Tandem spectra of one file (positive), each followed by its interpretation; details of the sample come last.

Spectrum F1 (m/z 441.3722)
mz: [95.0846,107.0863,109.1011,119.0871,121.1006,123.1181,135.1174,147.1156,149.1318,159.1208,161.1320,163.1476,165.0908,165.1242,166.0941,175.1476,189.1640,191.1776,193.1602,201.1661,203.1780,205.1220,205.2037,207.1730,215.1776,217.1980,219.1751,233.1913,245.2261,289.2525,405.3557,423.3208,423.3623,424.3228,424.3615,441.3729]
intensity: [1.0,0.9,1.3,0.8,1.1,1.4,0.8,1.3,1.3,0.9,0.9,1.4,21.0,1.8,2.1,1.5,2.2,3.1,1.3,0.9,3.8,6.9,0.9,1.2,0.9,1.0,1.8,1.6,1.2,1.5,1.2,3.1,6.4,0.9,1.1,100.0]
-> Composition C30H49O2+; not identified further. Class: Prenol lipids. (p = 1.00). Eluted at 677 s.
Peak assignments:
- 441.3729 = precursor
- 423.3623 = C30H47O+ loss of H2O
- 289.2525 = C20H33O+
- 245.2261 = C18H29+
- 219.1751 = C15H23O+
- 205.1220 = C13H17O2+
- 189.1640 = C14H21+
- 165.0908 = C10H13O2+
- 109.1011 = C8H13+
- 107.0863 = C8H11+
- 95.0846 = C7H11+

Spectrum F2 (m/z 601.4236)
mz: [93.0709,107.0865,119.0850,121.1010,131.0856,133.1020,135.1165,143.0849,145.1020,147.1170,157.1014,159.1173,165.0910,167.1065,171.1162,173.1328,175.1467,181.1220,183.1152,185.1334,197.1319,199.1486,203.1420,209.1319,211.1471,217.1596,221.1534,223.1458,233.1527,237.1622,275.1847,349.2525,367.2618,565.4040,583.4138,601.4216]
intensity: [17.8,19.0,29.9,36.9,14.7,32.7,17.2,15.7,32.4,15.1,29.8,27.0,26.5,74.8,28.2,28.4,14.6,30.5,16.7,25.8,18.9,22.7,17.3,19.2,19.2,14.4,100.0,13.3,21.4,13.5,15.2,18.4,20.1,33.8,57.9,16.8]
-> Composition C40H57O4+; not identified further. Class: Prenol lipids. (p = 1.00). Eluted at 656 s.
Peak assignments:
- 601.4216 = precursor
- 583.4138 = C40H55O3+ loss of H2O
- 565.4040 = C40H53O2+ loss of 2 H2O
- 367.2618 = C25H35O2+
- 349.2525 = C25H33O+
- 233.1527 = C15H21O2+
- 221.1534 = C14H21O2+
- 217.1596 = C15H21O+
- 211.1471 = C16H19+
- 209.1319 = C16H17+
- 199.1486 = C15H19+
- 197.1319 = C15H17+
- 185.1334 = C14H17+
- 181.1220 = C11H17O2+
- 173.1328 = C13H17+
- 171.1162 = C13H15+
- 167.1065 = C10H15O2+
- 165.0910 = C10H13O2+
- 157.1014 = C12H13+
- 145.1020 = C11H13+
- 143.0849 = C11H11+
- 131.0856 = C10H11+
- 119.0850 = C9H11+

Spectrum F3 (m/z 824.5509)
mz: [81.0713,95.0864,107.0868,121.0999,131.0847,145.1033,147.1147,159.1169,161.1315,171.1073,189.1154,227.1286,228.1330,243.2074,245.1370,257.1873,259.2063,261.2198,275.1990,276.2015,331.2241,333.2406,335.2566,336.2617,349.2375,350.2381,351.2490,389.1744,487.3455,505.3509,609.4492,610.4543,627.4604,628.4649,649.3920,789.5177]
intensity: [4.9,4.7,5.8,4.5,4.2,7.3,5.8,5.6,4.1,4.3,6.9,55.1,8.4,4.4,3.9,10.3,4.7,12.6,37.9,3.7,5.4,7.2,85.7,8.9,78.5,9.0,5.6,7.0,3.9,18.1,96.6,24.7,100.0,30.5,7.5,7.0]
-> No confident match or formula. Eluted at 642 s.

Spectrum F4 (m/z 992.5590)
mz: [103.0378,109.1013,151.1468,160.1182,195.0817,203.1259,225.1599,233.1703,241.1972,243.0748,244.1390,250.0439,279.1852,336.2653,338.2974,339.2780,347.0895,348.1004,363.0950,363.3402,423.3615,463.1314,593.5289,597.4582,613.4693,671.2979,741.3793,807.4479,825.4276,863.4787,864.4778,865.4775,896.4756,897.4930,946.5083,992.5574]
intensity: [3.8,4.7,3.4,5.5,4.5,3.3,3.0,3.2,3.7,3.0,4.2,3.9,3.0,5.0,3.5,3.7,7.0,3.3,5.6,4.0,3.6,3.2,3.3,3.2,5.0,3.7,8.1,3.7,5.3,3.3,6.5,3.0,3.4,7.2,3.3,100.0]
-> Unknown. Eluted at 646 s.

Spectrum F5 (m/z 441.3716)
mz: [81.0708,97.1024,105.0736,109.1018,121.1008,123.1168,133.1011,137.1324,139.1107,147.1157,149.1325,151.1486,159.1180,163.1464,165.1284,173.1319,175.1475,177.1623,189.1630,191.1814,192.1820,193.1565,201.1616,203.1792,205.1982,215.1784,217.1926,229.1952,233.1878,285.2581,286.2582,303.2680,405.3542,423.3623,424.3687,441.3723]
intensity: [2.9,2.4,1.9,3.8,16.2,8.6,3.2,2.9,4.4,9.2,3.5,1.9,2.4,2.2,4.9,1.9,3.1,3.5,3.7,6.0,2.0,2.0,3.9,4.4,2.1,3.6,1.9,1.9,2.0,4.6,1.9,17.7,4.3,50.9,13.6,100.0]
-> Composition C30H49O2+; not identified further. (p = 0.99). Eluted at 650 s.
Peak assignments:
- 441.3723 = precursor
- 424.3687 = C30H48O+•
- 423.3623 = C30H47O+ loss of H2O
- 303.2680 = C21H35O+
- 285.2581 = C21H33+
- 215.1784 = C16H23+
- 189.1630 = C14H21+
- 139.1107 = C9H15O+
- 137.1324 = C10H17+
- 109.1018 = C8H13+
- 81.0708 = C6H9+

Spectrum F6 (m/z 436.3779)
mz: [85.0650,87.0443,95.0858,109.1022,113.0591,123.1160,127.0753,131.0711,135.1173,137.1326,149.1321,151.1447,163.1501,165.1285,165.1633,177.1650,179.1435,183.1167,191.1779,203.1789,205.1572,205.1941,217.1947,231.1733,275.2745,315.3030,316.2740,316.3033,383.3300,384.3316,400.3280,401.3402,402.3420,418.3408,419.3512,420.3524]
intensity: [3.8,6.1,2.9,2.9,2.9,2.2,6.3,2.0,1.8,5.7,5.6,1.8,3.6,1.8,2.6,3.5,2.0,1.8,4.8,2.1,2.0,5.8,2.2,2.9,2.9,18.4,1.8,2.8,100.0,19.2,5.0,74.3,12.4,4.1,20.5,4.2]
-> Likely formula C27H46O3 ([M+NH4]+, ion C27H50NO3+). (p = 0.99). Eluted at 675 s.
Peak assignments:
- 419.3512 = C27H47O3+ loss of NH3
- 401.3402 = C27H45O2+ loss of H2O + NH3
- 383.3300 = C27H43O+ loss of 2 H2O + NH3
- 205.1941 = C15H25+
- 137.1326 = C10H17+
- 127.0753 = C7H11O2+
- 87.0443 = C4H7O2+

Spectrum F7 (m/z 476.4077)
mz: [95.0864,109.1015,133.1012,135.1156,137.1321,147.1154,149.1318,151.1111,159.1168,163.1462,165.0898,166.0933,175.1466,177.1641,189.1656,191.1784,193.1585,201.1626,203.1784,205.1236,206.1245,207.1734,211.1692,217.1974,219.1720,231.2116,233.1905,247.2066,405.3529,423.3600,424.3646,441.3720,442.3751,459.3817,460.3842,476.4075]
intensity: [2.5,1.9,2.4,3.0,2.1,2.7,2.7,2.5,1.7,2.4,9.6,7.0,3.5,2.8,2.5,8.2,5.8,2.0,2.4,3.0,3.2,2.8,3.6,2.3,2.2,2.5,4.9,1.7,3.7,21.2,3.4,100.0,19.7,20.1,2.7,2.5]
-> Likely formula C30H50O3 ([M+NH4]+, ion C30H54NO3+). (p = 0.97). Eluted at 676 s.
Peak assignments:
- 476.4075 = precursor
- 459.3817 = C30H51O3+ loss of NH3
- 441.3720 = C30H49O2+ loss of H2O + NH3
- 233.1905 = C16H25O+
- 193.1585 = C13H21O+

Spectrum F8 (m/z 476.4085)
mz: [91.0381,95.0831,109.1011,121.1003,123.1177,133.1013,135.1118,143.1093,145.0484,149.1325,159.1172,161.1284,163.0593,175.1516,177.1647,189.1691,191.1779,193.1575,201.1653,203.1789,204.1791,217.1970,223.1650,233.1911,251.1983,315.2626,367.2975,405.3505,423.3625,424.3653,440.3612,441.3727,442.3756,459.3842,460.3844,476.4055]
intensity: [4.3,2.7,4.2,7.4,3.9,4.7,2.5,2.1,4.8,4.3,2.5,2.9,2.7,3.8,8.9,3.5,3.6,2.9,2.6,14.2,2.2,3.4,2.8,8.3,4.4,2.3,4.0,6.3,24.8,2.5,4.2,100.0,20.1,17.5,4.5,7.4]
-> Likely formula C30H50O3 ([M+NH4]+, ion C30H54NO3+). (p = 0.97). Eluted at 647 s.
Peak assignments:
- 476.4055 = precursor
- 459.3842 = C30H51O3+ loss of NH3
- 441.3727 = C30H49O2+ loss of H2O + NH3
- 423.3625 = C30H47O+ loss of 2 H2O + NH3
- 405.3505 = C30H45+ loss of H9NO3
- 177.1647 = C13H21+
- 109.1011 = C8H13+
- 91.0381 = C3H7O3+

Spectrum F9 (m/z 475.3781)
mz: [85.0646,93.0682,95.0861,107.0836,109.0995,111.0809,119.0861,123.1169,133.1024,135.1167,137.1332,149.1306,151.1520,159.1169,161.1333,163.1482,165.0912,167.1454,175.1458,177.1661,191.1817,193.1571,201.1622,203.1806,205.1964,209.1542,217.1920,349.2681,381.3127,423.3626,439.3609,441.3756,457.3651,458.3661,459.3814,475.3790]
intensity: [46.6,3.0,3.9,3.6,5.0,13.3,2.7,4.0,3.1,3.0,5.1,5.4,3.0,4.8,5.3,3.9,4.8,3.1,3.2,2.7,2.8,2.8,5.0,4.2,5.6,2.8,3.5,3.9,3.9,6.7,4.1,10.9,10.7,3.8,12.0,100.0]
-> Composition C30H51O4+; not identified further. (p = 0.99). Eluted at 664 s.
Peak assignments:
- 475.3790 = precursor
- 209.1542 = C13H21O2+
- 165.0912 = C10H13O2+
- 137.1332 = C10H17+
- 119.0861 = C9H11+
- 111.0809 = C7H11O+
- 95.0861 = C7H11+
- 85.0646 = C5H9O+
Possible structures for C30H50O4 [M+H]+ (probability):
- 20% eichlerianic acid, C=C(C)C1CCC2(C)C(CCC3C(C4(C)CCC(C(C)(C)O)O4)CCC32C)C1(C)CCC(=O)O
- 80% none of these

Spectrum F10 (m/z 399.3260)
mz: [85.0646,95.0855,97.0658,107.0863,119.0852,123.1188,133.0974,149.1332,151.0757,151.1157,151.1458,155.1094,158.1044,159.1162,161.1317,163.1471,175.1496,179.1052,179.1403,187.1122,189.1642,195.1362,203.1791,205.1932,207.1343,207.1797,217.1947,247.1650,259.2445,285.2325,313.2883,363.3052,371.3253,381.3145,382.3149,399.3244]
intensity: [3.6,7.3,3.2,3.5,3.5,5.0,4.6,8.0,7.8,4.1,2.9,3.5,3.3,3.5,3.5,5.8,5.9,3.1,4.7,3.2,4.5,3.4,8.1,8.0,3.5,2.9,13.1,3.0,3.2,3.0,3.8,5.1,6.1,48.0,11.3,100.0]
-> Composition C27H43O2+; not identified further. (p = 0.96). Eluted at 663 s.
Peak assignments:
- 399.3244 = precursor
- 381.3145 = C27H41O+ loss of H2O
- 363.3052 = C27H39+ loss of 2 H2O
- 313.2883 = C23H37+ loss of C4H6O2
- 217.1947 = C16H25+
- 189.1642 = C14H21+
- 187.1122 = C13H15O+
- 151.0757 = C9H11O2+
- 119.0852 = C9H11+
- 107.0863 = C8H11+
- 95.0855 = C7H11+
- 85.0646 = C5H9O+
Possible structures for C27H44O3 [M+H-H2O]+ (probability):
- 24% Calcitriol, C=C1C(=CC=C2CCCC3(C)C2CCC3C(C)CCCC(C)(C)O)CC(O)CC1O
- 15% Secalciferol, C=C1CCC(O)CC1=CC=C1CCCC2(C)C1CCC2C(C)CCC(O)C(C)(C)O
- 5% Tacalcitol, C=C1C(=CC=C2CCCC3(C)C2CCC3C(C)CCC(O)C(C)C)CC(O)CC1O
- 56% none of these

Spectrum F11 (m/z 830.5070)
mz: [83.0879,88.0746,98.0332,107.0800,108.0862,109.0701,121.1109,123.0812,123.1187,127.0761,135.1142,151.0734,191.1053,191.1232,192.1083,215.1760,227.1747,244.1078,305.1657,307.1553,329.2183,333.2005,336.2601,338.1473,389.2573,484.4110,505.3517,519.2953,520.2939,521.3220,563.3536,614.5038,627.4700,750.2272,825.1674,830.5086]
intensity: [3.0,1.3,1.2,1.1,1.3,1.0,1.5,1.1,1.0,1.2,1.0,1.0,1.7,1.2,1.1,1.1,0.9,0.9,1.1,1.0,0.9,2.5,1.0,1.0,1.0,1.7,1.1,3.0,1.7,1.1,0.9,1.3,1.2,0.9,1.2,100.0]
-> No annotation. Eluted at 668 s.

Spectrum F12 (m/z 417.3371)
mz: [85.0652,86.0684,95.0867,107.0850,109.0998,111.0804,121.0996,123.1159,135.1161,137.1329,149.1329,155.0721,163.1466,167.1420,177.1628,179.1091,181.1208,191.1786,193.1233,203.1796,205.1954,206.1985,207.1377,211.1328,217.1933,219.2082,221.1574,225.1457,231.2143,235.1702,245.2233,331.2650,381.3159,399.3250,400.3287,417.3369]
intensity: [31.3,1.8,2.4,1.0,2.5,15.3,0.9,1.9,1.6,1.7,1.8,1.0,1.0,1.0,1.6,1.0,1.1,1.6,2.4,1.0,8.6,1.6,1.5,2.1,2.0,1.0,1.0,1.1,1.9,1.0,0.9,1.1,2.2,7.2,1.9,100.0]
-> Composition C27H45O3+; not identified further. (p = 1.00). Eluted at 661 s.
Peak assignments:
- 417.3369 = precursor
- 399.3250 = C27H43O2+ loss of H2O
- 381.3159 = C27H41O+ loss of 2 H2O
- 211.1328 = C12H19O3+
- 207.1377 = C13H19O2+
- 205.1954 = C15H25+
- 191.1786 = C14H23+
- 177.1628 = C13H21+
- 137.1329 = C10H17+
- 111.0804 = C7H11O+
- 85.0652 = C5H9O+

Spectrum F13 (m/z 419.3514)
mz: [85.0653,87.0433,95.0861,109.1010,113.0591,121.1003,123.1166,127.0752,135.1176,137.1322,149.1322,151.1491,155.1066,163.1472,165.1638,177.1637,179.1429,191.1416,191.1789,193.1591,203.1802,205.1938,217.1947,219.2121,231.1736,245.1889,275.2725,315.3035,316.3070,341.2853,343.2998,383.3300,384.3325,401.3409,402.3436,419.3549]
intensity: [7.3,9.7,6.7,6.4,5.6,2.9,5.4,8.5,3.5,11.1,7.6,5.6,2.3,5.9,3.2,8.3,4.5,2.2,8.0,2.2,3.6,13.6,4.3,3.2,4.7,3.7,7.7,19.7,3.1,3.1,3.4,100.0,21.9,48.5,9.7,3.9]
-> Composition C27H47O3+; not identified further. (p = 1.00). Eluted at 672 s.
Peak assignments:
- 419.3549 = precursor
- 401.3409 = C27H45O2+ loss of H2O
- 383.3300 = C27H43O+ loss of 2 H2O
- 315.3035 = C23H39+
- 275.2725 = C20H35+
- 231.1736 = C16H23O+
- 217.1947 = C16H25+
- 191.1789 = C14H23+
- 179.1429 = C12H19O+
- 177.1637 = C13H21+
- 137.1322 = C10H17+
- 127.0752 = C7H11O2+
- 113.0591 = C6H9O2+
- 109.1010 = C8H13+
- 95.0861 = C7H11+
- 87.0433 = C4H7O2+
- 85.0653 = C5H9O+

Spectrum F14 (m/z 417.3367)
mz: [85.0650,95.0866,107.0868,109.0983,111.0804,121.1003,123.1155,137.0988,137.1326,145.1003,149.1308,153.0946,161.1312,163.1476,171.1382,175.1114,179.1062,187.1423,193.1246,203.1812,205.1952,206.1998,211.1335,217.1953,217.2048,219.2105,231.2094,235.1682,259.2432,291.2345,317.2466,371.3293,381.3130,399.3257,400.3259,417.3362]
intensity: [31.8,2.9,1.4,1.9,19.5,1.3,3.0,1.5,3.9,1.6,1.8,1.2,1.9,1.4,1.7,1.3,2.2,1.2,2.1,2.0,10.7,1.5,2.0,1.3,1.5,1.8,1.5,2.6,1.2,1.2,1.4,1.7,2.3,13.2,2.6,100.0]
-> Composition C27H45O3+; not identified further. (p = 1.00). Eluted at 659 s.
Peak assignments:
- 417.3362 = precursor
- 399.3257 = C27H43O2+ loss of H2O
- 371.3293 = C26H43O+ loss of CH2O2
- 317.2466 = C21H33O2+
- 235.1682 = C15H23O2+
- 219.2105 = C16H27+
- 217.1953 = C16H25+
- 211.1335 = C12H19O3+
- 205.1952 = C15H25+
- 179.1062 = C11H15O2+
- 175.1114 = C12H15O+
- 171.1382 = C10H19O2+
- 145.1003 = C11H13+
- 137.1326 = C10H17+
- 111.0804 = C7H11O+
- 85.0650 = C5H9O+

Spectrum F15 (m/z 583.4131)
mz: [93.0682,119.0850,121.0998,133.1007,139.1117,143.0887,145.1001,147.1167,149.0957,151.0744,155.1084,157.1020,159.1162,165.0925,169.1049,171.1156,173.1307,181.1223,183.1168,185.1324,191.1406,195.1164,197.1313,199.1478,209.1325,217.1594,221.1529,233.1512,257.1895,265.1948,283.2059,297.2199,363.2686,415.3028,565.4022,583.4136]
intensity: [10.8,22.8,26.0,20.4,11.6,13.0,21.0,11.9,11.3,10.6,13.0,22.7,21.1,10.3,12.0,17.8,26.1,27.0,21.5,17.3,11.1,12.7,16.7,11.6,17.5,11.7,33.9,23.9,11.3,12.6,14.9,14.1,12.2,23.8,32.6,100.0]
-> Composition C40H55O3+; not identified further. Class: Prenol lipids. (p = 0.98). Eluted at 671 s.
Peak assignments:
- 583.4136 = precursor
- 565.4022 = C40H53O2+ loss of H2O
- 363.2686 = C26H35O+
- 297.2199 = C21H29O+
- 283.2059 = C20H27O+
- 265.1948 = C20H25+
- 257.1895 = C18H25O+
- 221.1529 = C14H21O2+
- 217.1594 = C15H21O+
- 209.1325 = C16H17+
- 199.1478 = C15H19+
- 195.1164 = C15H15+
- 185.1324 = C14H17+
- 183.1168 = C14H15+
- 181.1223 = C11H17O2+
- 157.1020 = C12H13+
- 151.0744 = C9H11O2+
- 149.0957 = C10H13O+
- 145.1001 = C11H13+
- 139.1117 = C9H15O+
- 119.0850 = C9H11+
Possible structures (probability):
- 24% violaxanthin, CC(C=CC=C(C)C=CC12OC1(C)CC(O)CC2(C)C)=CC=CC=C(C)C=CC=C(C)C=CC12OC1(C)CC(O)CC2(C)C as [M+H-H2O]+
- 11% Adonixanthin, CC(C=CC=C(C)C=CC1=C(C)CC(O)CC1(C)C)=CC=CC=C(C)C=CC=C(C)C=CC1=C(C)C(=O)C(O)CC1(C)C as [M+H]+
- 8% 9'-cis-neoxanthin, CC(C=C=C1C(C)(C)CC(O)CC1(C)O)=CC=CC(C)=CC=CC=C(C)C=CC=C(C)C=CC12OC1(C)CC(O)CC2(C)C as [M+H-H2O]+
- 57% none of these

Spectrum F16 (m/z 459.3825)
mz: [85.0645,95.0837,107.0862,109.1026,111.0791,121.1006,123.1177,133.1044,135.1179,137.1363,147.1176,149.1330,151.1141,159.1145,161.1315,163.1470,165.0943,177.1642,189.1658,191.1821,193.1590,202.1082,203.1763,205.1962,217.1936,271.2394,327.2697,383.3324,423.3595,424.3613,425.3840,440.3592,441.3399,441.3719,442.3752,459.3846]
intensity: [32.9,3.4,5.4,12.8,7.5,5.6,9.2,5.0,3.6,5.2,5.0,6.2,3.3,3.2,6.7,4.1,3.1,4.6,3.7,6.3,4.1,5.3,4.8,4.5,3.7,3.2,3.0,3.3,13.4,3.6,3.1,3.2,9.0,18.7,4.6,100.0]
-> Composition C30H51O3+; not identified further. Class: Prenol lipids. (p = 1.00). Eluted at 656 s.
Peak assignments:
- 459.3846 = precursor
- 441.3719 = C30H49O2+ loss of H2O
- 383.3324 = C27H43O+ loss of C3H8O2
- 193.1590 = C13H21O+
- 177.1642 = C13H21+
- 107.0862 = C8H11+
- 85.0645 = C5H9O+
Possible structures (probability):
- 25% Protopanaxatriol, CC(C)=CCCC(C)(O)C1CCC2(C)C1C(O)CC1C3(C)CCC(O)C(C)(C)C3C(O)CC12C as [M+H-H2O]+
- 6% CC12CCCC(C)(C1)C1CCC3(C)C1C(CC1C4(C)CCC(O)C(C)(C)C4C(O)CC13C)O2 as [M+H]+
- 69% none of these

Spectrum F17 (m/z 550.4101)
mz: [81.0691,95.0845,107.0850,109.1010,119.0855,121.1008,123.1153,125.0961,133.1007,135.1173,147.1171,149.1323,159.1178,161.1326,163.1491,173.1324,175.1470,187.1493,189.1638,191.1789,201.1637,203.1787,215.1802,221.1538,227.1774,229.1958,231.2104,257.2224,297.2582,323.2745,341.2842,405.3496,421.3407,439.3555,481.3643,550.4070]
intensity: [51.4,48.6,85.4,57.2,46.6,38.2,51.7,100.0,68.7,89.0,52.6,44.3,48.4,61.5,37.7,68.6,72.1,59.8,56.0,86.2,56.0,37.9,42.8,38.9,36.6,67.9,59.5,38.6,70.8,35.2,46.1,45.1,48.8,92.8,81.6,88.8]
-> Composition C32H56NO6+; not identified further. Class: Prenol lipids. (p = 0.99). Eluted at 674 s.
Peak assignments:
- 550.4070 = precursor
- 439.3555 = C30H47O2+
- 405.3496 = C30H45+
- 341.2842 = C24H37O+
- 297.2582 = C22H33+
- 231.2104 = C17H27+
- 229.1958 = C17H25+
- 221.1538 = C14H21O2+
- 215.1802 = C16H23+
- 201.1637 = C15H21+
- 191.1789 = C14H23+
- 189.1638 = C14H21+
- 173.1324 = C13H17+
- 125.0961 = C8H13O+
- 119.0855 = C9H11+
- 109.1010 = C8H13+
- 107.0850 = C8H11+
- 95.0845 = C7H11+
- 81.0691 = C6H9+

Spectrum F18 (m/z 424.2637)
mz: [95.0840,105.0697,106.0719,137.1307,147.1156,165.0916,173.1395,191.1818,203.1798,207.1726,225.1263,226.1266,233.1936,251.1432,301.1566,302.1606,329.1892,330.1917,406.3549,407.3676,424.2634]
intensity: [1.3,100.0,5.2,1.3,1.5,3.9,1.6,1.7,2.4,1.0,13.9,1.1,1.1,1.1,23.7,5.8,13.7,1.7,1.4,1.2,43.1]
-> Unknown. Eluted at 662 s.

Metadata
Source given for the study: eudicotyledons
Acquired on: Maxis II q-TOF
Preparation in this study: Plant extracts analysed on a Maxis II q-TOF with MS2 acquisition; solvent blanks and pooled QC injections interspersed.
Study: Various plant parts
Accession: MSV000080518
